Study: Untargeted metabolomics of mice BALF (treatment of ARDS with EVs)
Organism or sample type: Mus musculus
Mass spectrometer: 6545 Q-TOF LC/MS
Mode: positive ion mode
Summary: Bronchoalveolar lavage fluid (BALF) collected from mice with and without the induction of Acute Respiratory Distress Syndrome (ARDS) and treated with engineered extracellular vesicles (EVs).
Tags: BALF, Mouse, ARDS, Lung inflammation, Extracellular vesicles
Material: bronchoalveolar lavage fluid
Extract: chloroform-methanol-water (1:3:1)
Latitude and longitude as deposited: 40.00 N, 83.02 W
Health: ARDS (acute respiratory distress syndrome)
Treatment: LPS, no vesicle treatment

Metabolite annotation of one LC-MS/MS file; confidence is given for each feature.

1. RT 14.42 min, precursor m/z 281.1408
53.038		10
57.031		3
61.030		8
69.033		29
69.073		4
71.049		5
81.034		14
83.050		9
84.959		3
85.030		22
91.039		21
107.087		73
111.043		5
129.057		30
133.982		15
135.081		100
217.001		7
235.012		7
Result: Ion formula C15H21O5+; adduct and structure open.
Possible structures for C15H22O6 [M+H-H2O]+ (probability): Cc1ccc(C2OC(CO)C(O)C(C(O)CO)O2)cc1C, p=18% | Cc1ccc(C2OCC(O)C(C(O)C(O)CO)O2)cc1C, p=8% | not listed, p=74%
Peak formulas, by exact mass: 135.081 C9H11O+ loss of C6H10O4 | 111.043 C6H7O2+ loss of C9H14O3 | 107.087 C8H11+ loss of C7H10O5 | 91.039 C3H7O3+ loss of C12H14O2 | 85.030 C4H5O2+ loss of C11H16O3 | 83.050 C5H7O+ loss of C10H14O4 | 81.034 C5H5O+ | 71.049 C4H7O+ | 69.033 C4H5O+ | 53.038 C4H5+

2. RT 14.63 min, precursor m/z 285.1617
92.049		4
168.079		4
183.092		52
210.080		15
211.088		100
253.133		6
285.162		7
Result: Ion C17H21N2O2+, likely [M+H]+ of C17H20N2O2; structure open.
Peak formulas, by exact mass: 285.162 precursor | 253.133 C16H17N2O+ loss of CH4O | 211.088 C13H11N2O+ loss of C4H10O | 183.092 C12H11N2+ loss of C5H10O2 | 92.049 C6H6N+ loss of C11H15NO2

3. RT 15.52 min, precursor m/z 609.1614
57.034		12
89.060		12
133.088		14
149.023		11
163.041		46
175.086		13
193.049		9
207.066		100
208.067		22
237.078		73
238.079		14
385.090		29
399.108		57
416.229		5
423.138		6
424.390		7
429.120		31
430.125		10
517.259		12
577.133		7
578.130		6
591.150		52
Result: Ion C31H29O13+, likely [M+H]+ of C31H28O13; structure open.
Peak formulas, by exact mass: 591.150 C31H27O12+ loss of H2O | 577.133 C30H25O12+ loss of CH4O | 429.120 C22H21O9+ loss of C9H8O4 | 399.108 C21H19O8+ | 385.090 C20H17O8+ | 207.066 C11H11O4+ | 193.049 C10H9O4+ | 149.023 C8H5O3+ | 89.060 C4H9O2+ | 57.034 C3H5O+

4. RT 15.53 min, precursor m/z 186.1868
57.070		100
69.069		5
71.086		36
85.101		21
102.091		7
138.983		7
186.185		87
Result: Ion formula C11H24NO+; adduct and structure open.
Peak formulas, by exact mass: 186.185 precursor | 102.091 C5H12NO+ loss of C6H12 | 85.101 C6H13+ loss of C5H11NO | 71.086 C5H11+ loss of C6H13NO | 57.070 C4H9+ loss of C7H15NO

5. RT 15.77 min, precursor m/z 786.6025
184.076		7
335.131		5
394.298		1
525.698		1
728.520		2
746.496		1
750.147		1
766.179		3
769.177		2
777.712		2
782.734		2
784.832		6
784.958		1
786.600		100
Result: [M+H]+ of PC 36:2, C44H84NO8P (rule-based lipid annotation). Sum composition; the individual chains are not resolved.
Peak formulas, by exact mass: 786.600 precursor | 728.520 C40H75NO8P+ loss of C4H10 | 394.298 C23H40NO4+ | 184.076 C12H10NO+

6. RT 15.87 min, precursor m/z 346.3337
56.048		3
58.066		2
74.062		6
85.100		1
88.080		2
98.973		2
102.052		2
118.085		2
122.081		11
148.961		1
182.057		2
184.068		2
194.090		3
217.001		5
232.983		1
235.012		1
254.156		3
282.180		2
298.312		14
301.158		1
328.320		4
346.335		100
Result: Ion formula C20H44NO3+; adduct and structure open.
Peak formulas, by exact mass: 346.335 precursor | 328.320 C20H42NO2+ loss of H2O | 298.312 C19H40NO+ loss of CH4O2 | 122.081 C4H12NO3+ | 58.066 C3H8N+ | 56.048 C3H6N+

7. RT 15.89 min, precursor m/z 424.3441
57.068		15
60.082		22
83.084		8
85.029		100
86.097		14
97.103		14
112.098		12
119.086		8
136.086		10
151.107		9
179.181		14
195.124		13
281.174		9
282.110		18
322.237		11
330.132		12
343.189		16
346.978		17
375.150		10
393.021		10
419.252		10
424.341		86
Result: acylcarnitine; CAR 18:2; C25H45NO4; [M+H]+.
Peak formulas, by exact mass: 424.341 precursor | 322.237 C19H32NO3+ loss of C6H14O | 281.174 C16H25O4+ loss of C9H21N | 179.181 C13H23+ | 119.086 C9H11+ | 86.097 C5H12N+ | 85.029 C4H5O2+ | 60.082 C3H10N+

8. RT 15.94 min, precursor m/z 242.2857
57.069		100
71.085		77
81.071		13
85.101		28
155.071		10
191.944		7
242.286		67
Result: Ion formula C16H36N+; adduct and structure open.
Peak formulas, by exact mass: 242.286 precursor | 85.101 C6H13+ loss of C10H23N | 71.085 C5H11+ loss of C11H25N | 57.069 C4H9+ loss of C12H27N

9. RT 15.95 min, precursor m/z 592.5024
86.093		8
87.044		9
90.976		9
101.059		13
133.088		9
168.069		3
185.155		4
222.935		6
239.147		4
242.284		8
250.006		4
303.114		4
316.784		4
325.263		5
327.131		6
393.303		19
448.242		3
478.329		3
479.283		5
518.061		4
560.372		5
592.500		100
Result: No confident match or formula.

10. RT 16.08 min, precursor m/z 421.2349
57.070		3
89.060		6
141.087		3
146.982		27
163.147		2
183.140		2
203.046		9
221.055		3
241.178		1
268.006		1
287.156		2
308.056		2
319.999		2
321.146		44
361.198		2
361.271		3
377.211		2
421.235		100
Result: Ion C18H39NaO7P+, likely [M+Na]+ of C18H39O7P; structure open.
Possible structures for C18H39O7P [M+Na]+ (probability): Tri(butoxyethyl)phosphate, CCCCOCCOP(=O)(OCCOCCCC)OCCOCCCC, p=17% | not listed, p=83%
Peak formulas, by exact mass: 421.235 precursor | 321.146 C12H27NaO6P+ loss of C6H12O | 221.055 C6H15NaO5P+ | 146.982 C2H5NaO4P+ | 89.060 C4H9O2+ | 57.070 C4H9+

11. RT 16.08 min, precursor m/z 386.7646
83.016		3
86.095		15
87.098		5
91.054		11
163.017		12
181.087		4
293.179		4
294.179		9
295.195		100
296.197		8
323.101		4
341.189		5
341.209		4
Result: Unknown.

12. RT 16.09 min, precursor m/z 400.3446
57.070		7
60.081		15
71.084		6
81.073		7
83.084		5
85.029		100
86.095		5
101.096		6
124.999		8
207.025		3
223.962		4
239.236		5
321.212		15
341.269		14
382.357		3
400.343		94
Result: Lipid: CAR 16:0 (C23H45NO4, [M+H]+).
Peak formulas, by exact mass: 400.343 precursor | 341.269 C20H37O4+ loss of C3H9N | 239.236 C16H31O+ loss of C7H15NO3 | 101.096 C6H13O+ | 85.029 C4H5O2+ | 60.081 C3H10N+ | 57.070 C4H9+

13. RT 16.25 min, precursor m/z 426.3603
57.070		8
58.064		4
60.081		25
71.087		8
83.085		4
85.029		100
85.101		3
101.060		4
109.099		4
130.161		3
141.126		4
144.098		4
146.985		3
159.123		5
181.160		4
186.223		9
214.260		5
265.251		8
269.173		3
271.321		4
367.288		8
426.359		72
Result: [M+H]+ of CAR 18:1, C25H47NO4 (rule-based lipid annotation).
Peak formulas, by exact mass: 426.359 precursor | 265.251 C18H33O+ loss of C7H15NO3 | 186.223 C12H28N+ | 85.029 C4H5O2+ | 71.087 C5H11+ | 60.081 C3H10N+ | 57.070 C4H9+

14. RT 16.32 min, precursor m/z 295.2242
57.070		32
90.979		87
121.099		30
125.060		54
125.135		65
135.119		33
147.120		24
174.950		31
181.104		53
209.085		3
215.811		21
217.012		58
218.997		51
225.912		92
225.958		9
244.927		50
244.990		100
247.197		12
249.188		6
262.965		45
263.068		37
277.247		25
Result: Not annotated.

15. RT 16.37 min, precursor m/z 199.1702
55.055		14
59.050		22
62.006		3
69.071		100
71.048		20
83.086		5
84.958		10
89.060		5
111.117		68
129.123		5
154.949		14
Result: Ion formula C12H23O2+; adduct and structure open.
Possible structures for C12H24O3 [M+H-H2O]+ (probability): CC(C)C(=O)OCC(C)(C)C(O)C(C)C, p=16% | not listed, p=84%
Peak formulas, by exact mass: 111.117 C8H15+ loss of C4H8O2 | 83.086 C6H11+ loss of C6H12O2 | 71.048 C4H7O+ loss of C8H16O | 69.071 C5H9+ loss of C7H14O2 | 59.050 C3H7O+ loss of C9H16O | 55.055 C4H7+ loss of C8H16O2

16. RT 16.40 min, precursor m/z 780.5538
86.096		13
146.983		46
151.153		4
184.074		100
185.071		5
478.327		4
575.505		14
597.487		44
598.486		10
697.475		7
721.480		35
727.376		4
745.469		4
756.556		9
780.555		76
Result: Ion formula C42H80NNaO8P+; adduct and structure open.
Peak formulas, by exact mass: 780.555 precursor | 721.480 C39H71NaO8P+ loss of C3H9N | 697.475 C37H71NaO8P+ loss of C5H9N | 146.983 C2H5NaO4P+ | 86.096 C5H12N+

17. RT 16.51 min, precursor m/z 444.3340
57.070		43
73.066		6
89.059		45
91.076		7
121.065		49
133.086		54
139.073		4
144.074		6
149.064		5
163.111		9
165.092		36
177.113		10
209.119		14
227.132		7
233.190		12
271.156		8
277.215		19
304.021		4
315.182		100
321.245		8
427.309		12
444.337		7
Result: Ion formula C24H46NO6+; adduct and structure open.
Peak formulas, by exact mass: 444.337 precursor | 427.309 C24H43O6+ loss of NH3 | 315.182 C16H27O6+ loss of C8H19N | 271.156 C14H23O5+ loss of C10H23NO | 233.190 C16H25O+ | 209.119 C12H17O3+ | 165.092 C10H13O2+ | 163.111 C11H15O+ | 121.065 C8H9O+ | 91.076 C4H11O2+ | 57.070 C4H9+

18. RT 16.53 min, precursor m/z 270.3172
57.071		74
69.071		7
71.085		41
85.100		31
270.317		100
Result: Ion formula C18H40N+; adduct and structure open.
Peak formulas, by exact mass: 270.317 precursor | 85.100 C6H13+ loss of C12H27N | 71.085 C5H11+ loss of C13H29N | 69.071 C5H9+ | 57.071 C4H9+

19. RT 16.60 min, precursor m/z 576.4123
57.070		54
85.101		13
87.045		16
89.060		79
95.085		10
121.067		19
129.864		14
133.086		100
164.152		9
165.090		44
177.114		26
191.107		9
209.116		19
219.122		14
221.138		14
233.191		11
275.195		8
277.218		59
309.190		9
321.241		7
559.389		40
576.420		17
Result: Ion formula C30H58NO9+; adduct and structure open.
Peak formulas, by exact mass: 559.389 C30H55O9+ loss of NH3 | 309.190 C14H29O7+ | 277.218 C18H29O2+ | 233.191 C16H25O+ | 221.138 C10H21O5+ | 219.122 C10H19O5+ | 209.116 C12H17O3+ | 191.107 C12H15O2+ | 165.090 C10H13O2+ | 133.086 C6H13O3+ | 95.085 C7H11+ | 89.060 C4H9O2+ | 87.045 C4H7O2+ | 85.101 C6H13+ | 57.070 C4H9+

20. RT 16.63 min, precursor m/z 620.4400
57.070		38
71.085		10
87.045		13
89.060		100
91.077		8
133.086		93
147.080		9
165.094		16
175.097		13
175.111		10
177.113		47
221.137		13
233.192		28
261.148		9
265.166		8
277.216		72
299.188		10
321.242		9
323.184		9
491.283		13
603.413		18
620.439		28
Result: Level 3: related to the [M+NH4]+ ion of Nonoxynol-9, CCCCCCCCCc1ccc(OCCOCCOCCOCCOCCOCCOCCOCCOCCO)cc1, with -CH2 (-14.0157 Da). Likely C32H58O10, observed as [M+NH4]+. The formula is firmer than the structure.
Peak formulas, by exact mass: 620.439 precursor | 603.413 C32H59O10+ loss of NH3 | 491.283 C24H43O10+ loss of C8H19N | 321.242 C20H33O3+ | 277.216 C18H29O2+ | 233.192 C16H25O+ | 221.137 C10H21O5+ | 177.113 C8H17O4+ | 175.097 C8H15O4+ | 147.080 C10H11O+ | 133.086 C6H13O3+ | 89.060 C4H9O2+ | 87.045 C4H7O2+ | 71.085 C5H11+ | 57.070 C4H9+

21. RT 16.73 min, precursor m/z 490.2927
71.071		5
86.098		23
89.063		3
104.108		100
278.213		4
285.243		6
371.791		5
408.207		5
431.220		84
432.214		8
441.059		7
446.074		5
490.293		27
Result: Tentative: LPC 14:0 (C22H46NO7P, [M+Na]+). Branching and the place of the chain on the backbone are not determined.
Peak formulas, by exact mass: 490.293 precursor | 431.220 C19H37NaO7P+ loss of C3H9N | 285.243 C17H33O3+ | 104.108 C5H14NO+ | 86.098 C5H12N+

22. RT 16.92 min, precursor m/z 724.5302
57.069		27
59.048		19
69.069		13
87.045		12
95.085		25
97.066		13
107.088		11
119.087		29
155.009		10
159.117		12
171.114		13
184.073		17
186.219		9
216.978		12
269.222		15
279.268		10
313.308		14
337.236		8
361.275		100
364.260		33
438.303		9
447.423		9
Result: Ion formula C41H75NO7P+; adduct and structure open.
Peak formulas, by exact mass: 447.423 C30H55O2+ | 364.260 C18H39NO4P+ | 361.275 C23H37O3+ | 337.236 C20H33O4+ | 313.308 C20H41O2+ | 279.268 C19H35O+ | 184.073 C5H15NO4P+ | 159.117 C12H15+ | 119.087 C9H11+ | 97.066 C6H9O+ | 95.085 C7H11+ | 87.045 C4H7O2+ | 69.069 C5H9+ | 59.048 C3H7O+ | 57.069 C4H9+

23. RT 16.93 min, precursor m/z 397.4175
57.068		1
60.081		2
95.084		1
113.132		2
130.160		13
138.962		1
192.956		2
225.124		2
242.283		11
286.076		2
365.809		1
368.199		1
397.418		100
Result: Ion C25H53N2O+, likely [M+H]+ of C25H52N2O; structure open.
Possible structures for C25H52N2O [M+H]+ (probability): CCCCCCCCCCCCCCCCNC(=O)NCCCCCCCC (in silico), p=21% | 1,1,3-tris(2-ethylhexyl)urea, CCCCC(CC)CNC(=O)N(CC(CC)CCCC)CC(CC)CCCC, p=4% | not listed, p=75%
Peak formulas, by exact mass: 397.418 precursor | 242.283 C16H36N+ loss of C9H17NO | 130.160 C8H20N+ | 113.132 C8H17+ | 60.081 C3H10N+

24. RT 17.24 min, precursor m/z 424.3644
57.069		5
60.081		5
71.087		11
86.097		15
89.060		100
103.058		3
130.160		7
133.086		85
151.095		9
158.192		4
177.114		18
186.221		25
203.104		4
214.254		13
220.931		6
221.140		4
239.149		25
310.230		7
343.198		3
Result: Ion formula C22H50NO6+; adduct and structure open.
Peak formulas, by exact mass: 239.149 C10H23O6+ loss of C12H27N | 214.254 C14H32N+ | 186.221 C12H28N+ | 71.087 C5H11+ | 57.069 C4H9+

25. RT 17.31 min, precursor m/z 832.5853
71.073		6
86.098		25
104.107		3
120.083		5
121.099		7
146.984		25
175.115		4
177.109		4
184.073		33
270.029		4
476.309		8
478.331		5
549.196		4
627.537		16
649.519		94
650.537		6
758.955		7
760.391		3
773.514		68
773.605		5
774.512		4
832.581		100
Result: Ion C46H84NNaO8P+, likely [M+Na]+ of C46H84NO8P; structure open.
Peak formulas, by exact mass: 832.581 precursor | 773.514 C43H75NaO8P+ loss of C3H9N | 476.309 C22H48NNaO6P+ | 146.984 C4H4O4P+ | 86.098 C5H12N+
